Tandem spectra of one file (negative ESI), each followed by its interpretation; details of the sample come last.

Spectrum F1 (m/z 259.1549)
59.0139 57 C2H3O2-
87.0087 100 C3H3O3-
111.0812 22 C7H11O-
259.1563 63 precursor
Call: Ion formula C13H23O5-; adduct and structure open. Confidence 0.99. RT 26.8 min. CE 30.

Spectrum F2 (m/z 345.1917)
59.0140 100 C2H3O2-
71.0157 20
87.0088 38 C3H3O3-
103.9669 20
188.2348 20
Call: Ion formula C17H29O7-; adduct and structure open. Confidence 0.91. RT 26.8 min. CE 30.

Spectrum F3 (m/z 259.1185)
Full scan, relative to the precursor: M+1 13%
59.0139 58 C2H3O2-
87.0090 100 C3H3O3-
99.0452 34 C5H7O2-
143.0708 24 C7H11O3-
259.1194 90 precursor
Call: Ion formula C12H19O6-; adduct and structure open. Confidence 1.00. RT 26.8 min. CE 30.

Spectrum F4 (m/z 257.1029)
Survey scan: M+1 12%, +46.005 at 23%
57.0345 46 C3H5O-
59.0138 45 C2H3O2-
73.0294 20 C3H5O2-
83.0503 15 C5H7O-
87.0086 73 C3H3O3-
87.0452 18 C4H7O2-
97.0658 31 C6H9O-
99.0449 18 C5H7O2-
111.0449 21 C6H7O2-
113.0607 18 C6H9O2-
115.0403 14 C5H7O3-
127.0402 14 C6H7O3-
137.0609 43 C8H9O2-
139.0760 26 C8H11O2-
153.0918 58 C9H13O2-
155.0714 42 C8H11O3-
195.1027 27 C11H15O3- loss of CH2O3
197.0823 25 C10H13O4- loss of C2H4O2
213.1133 25 C11H17O4- loss of CO2
239.0922 26 C12H15O5- loss of H2O
240.8703 26
257.1029 100 precursor
Call: Ion formula C12H17O6-; adduct and structure open. Confidence 0.99. RT 26.8 min. CE 30.

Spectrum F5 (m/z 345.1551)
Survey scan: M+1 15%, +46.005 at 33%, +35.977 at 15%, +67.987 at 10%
59.0138 100 C2H3O2-
87.0088 43 C3H3O3-
287.0374 22
332.9151 22
345.1552 31 precursor
Call: Ion formula C16H25O8-; adduct and structure open. Confidence 0.97. RT 26.8 min. CE 30.

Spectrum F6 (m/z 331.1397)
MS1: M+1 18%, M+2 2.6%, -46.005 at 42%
59.0138 100 C2H3O2-
87.0088 14 C3H3O3-
95.0505 8 C6H7O-
158.9386 10
271.1224 17
288.3261 9
Call: Ion formula C15H23O8-; adduct and structure open. Confidence 0.99. RT 26.8 min. CE 30.

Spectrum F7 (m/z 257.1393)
57.0345 43 C3H5O-
59.0138 37 C2H3O2-
87.0089 88 C3H3O3-
155.0716 39 C8H11O3-
187.8505 41
257.1401 100 precursor
Call: Ion formula C13H21O5-; adduct and structure open. Confidence 0.96. RT 26.8 min. CE 30.

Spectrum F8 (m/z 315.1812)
59.0139 100 C2H3O2-
87.0086 38 C3H3O3-
90.1240 15
102.9711 16
Call: Ion formula C16H27O6-; adduct and structure open. Confidence 0.97. RT 26.8 min. CE 30.

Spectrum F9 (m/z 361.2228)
59.0140 100 C2H3O2-
113.0600 23 C6H9O2-
260.1555 29
270.0857 22
291.7108 23
Call: Ion formula C18H33O7-; adduct and structure open. Confidence 0.98. RT 26.8 min. CE 30.

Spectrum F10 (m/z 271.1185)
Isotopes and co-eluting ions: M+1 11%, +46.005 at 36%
57.0346 15 C3H5O-
59.0138 32 C2H3O2-
73.0292 11 C3H5O2-
87.0086 42 C3H3O3-
97.0656 15 C6H9O-
99.0451 10 C5H7O2-
111.0451 10 C6H7O2-
113.0605 9 C6H9O2-
129.0554 12 C6H9O3-
139.0768 8 C8H11O2-
151.0765 7 C9H11O2-
173.0457 15 C7H9O5- loss of C6H10O
183.1024 28 C10H15O3- loss of C3H4O3
211.9203 8
213.1505 10
225.1863 8
227.1296 19 C12H19O4- loss of CO2
229.9298 13
238.8695 16
239.8697 9
253.1080 11 C13H17O5- loss of H2O
271.1195 100 precursor
Call: Ion formula C13H19O6-; adduct and structure open. Confidence 0.98. RT 26.9 min. CE 30.

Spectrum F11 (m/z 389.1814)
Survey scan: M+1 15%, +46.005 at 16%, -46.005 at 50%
57.0345 6 C3H5O-
59.0138 100 C2H3O2-
61.9882 7
71.0141 2
73.0294 3
87.0086 18 C3H3O3-
87.0455 3
95.0503 3
97.0294 2
97.0661 5 C6H9O-
99.0452 8 C5H7O2-
100.9339 2
112.9854 5
113.0605 7 C6H9O2-
115.0404 2
127.0401 4
139.0764 5 C8H11O2-
143.0712 6 C7H11O3-
143.9919 4
145.0512 2
259.1198 3
329.1609 10 C16H25O7- loss of C2H4O2
Call: Ion formula C18H29O9-; adduct and structure open. Confidence 1.00. RT 26.9 min. CE 30.

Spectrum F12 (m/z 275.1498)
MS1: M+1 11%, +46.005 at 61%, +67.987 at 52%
59.0139 100 C2H3O2-
72.0971 39
87.0091 37 C3H3O3-
275.1490 76 precursor
Call: Ion formula C13H23O6-; adduct and structure open. Confidence 0.93. RT 26.9 min. CE 30.

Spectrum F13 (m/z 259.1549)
59.0140 84 C2H3O2-
69.0344 24 C4H5O-
87.0089 100 C3H3O3-
116.0454 25
139.0990 27
171.8604 26
213.1123 29 C11H17O4- loss of C2H6O
218.7757 21
247.7878 26
259.1537 53 precursor
Call: Ion formula C13H23O5-; adduct and structure open. Confidence 0.91. RT 26.9 min. CE 30.

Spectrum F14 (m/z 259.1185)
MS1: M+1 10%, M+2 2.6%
59.0138 45 C2H3O2-
73.0297 30 C3H5O2-
87.0089 65 C3H3O3-
259.1194 100 precursor
Call: Ion formula C12H19O6-; adduct and structure open. Confidence 0.99. RT 26.9 min. CE 30.

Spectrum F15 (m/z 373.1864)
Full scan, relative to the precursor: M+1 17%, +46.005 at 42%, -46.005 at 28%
59.0137 100 C2H3O2-
87.0083 27 C3H3O3-
218.1817 20
293.2188 22
320.1019 20
Call: Ion formula C18H29O8-; adduct and structure open. Confidence 0.98. RT 26.9 min. CE 30.

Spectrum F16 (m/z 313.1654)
59.0137 100 C2H3O2-
181.9784 22
203.1310 21
214.0304 24
Call: Ion formula C16H25O6-; adduct and structure open. Confidence 0.90. RT 26.9 min. CE 30.

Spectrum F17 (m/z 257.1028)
57.0345 49 C3H5O-
59.0138 50 C2H3O2-
73.0293 21 C3H5O2-
87.0086 84 C3H3O3-
87.0449 17 C4H7O2-
97.0657 31 C6H9O-
99.0450 20 C5H7O2-
111.0452 18 C6H7O2-
113.0607 18 C6H9O2-
115.0402 17 C5H7O3-
125.0605 15 C7H9O2-
137.0607 42 C8H9O2-
139.0763 26 C8H11O2-
153.0918 59 C9H13O2-
155.0710 51 C8H11O3-
173.0452 19 C7H9O5- loss of C5H8O
195.1028 28 C11H15O3- loss of CH2O3
197.0819 20 C10H13O4- loss of C2H4O2
213.1129 24 C11H17O4- loss of CO2
239.0933 32 C12H15O5- loss of H2O
240.8709 20
257.1038 100 precursor
Call: Ion formula C12H17O6-; adduct and structure open. Confidence 1.00. RT 26.9 min. CE 30.

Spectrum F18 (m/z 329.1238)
59.0138 100 C2H3O2-
64.0820 22
87.0085 38 C3H3O3-
89.9129 22
99.0458 29 C5H7O2-
133.9495 24
Call: Ion formula C15H21O8-; adduct and structure open. Confidence 0.98. RT 26.9 min. CE 30.

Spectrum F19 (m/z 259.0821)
59.0140 37 C2H3O2-
85.0408 18
87.0082 100 C3H3O3-
259.0851 38 precursor
Call: Ion formula C11H15O7-; adduct and structure open. Confidence 1.00. RT 26.9 min. CE 30.

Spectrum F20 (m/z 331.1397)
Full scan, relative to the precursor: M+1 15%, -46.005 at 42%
59.0138 100 C2H3O2-
75.9057 9
87.0087 9 C3H3O3-
88.9494 9
271.1194 16 C13H19O6- loss of C2H4O2
Call: Ion formula C15H23O8-; adduct and structure open. Confidence 0.99. RT 26.9 min. CE 30.

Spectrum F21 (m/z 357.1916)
59.0139 100 C2H3O2-
72.0933 27
87.0087 53 C3H3O3-
113.0615 30 C6H9O2-
144.8958 29
Call: Ion formula C18H29O7-; adduct and structure open. Confidence 0.99. RT 26.9 min. CE 30.

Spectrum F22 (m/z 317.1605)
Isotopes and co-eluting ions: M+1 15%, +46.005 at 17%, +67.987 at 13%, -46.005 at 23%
57.0346 17 C3H5O-
59.0138 100 C2H3O2-
61.9884 3
73.0293 6 C3H5O2-
87.0086 24 C3H3O3-
87.0450 5 C4H7O2-
95.0501 8 C6H7O-
97.0658 6 C6H9O-
99.0450 40 C5H7O2-
113.0606 13 C6H9O2-
141.0171 11
143.0712 10 C7H11O3-
145.0507 4 C6H9O4-
175.9623 4
190.9860 6
191.9840 8
234.9759 25
235.9739 24
257.1036 7 C12H17O6- loss of C3H8O
257.1401 8 C13H21O5- loss of C2H4O2
259.1189 3
317.1606 20 precursor
Call: Tentative composition C15H25O7-. Confidence 0.84. RT 26.9 min. CE 30.

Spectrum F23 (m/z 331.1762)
59.0138 100 C2H3O2-
81.0520 9
87.0087 14 C3H3O3-
271.1188 15 C13H19O6- loss of C3H8O
Call: Ion formula C16H27O7-; adduct and structure open. Confidence 0.98. RT 26.9 min. CE 30.

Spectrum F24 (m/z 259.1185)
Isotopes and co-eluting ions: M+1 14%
59.0139 64 C2H3O2-
87.0089 95 C3H3O3-
143.0717 37 C7H11O3-
259.1194 100 precursor
Call: Ion formula C12H19O6-; adduct and structure open. Confidence 0.99. RT 27.0 min. CE 30.

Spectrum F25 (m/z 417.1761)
51.0112 22
59.0138 100 C2H3O2-
65.9738 20
87.0083 33 C3H3O3-
113.0612 22 C6H9O2-
168.9688 20
Call: Ion formula C19H29O10-; adduct and structure open. Confidence 0.98. RT 27.0 min. CE 30.

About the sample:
Species: Caenorhabditis elegans
Mass spectrometer: Thermo Orbitrap ID-X Tribrid
Study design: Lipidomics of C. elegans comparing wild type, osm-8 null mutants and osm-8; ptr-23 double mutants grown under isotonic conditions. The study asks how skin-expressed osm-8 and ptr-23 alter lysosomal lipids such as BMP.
Sample: method: negative mode lipidomics, C18; material: whole worms (day 1 adults); time: day 1 adult; genotype: osm-8(dr170) mutant; medium: NGM plates with OP50, 51 mM NaCl
Study: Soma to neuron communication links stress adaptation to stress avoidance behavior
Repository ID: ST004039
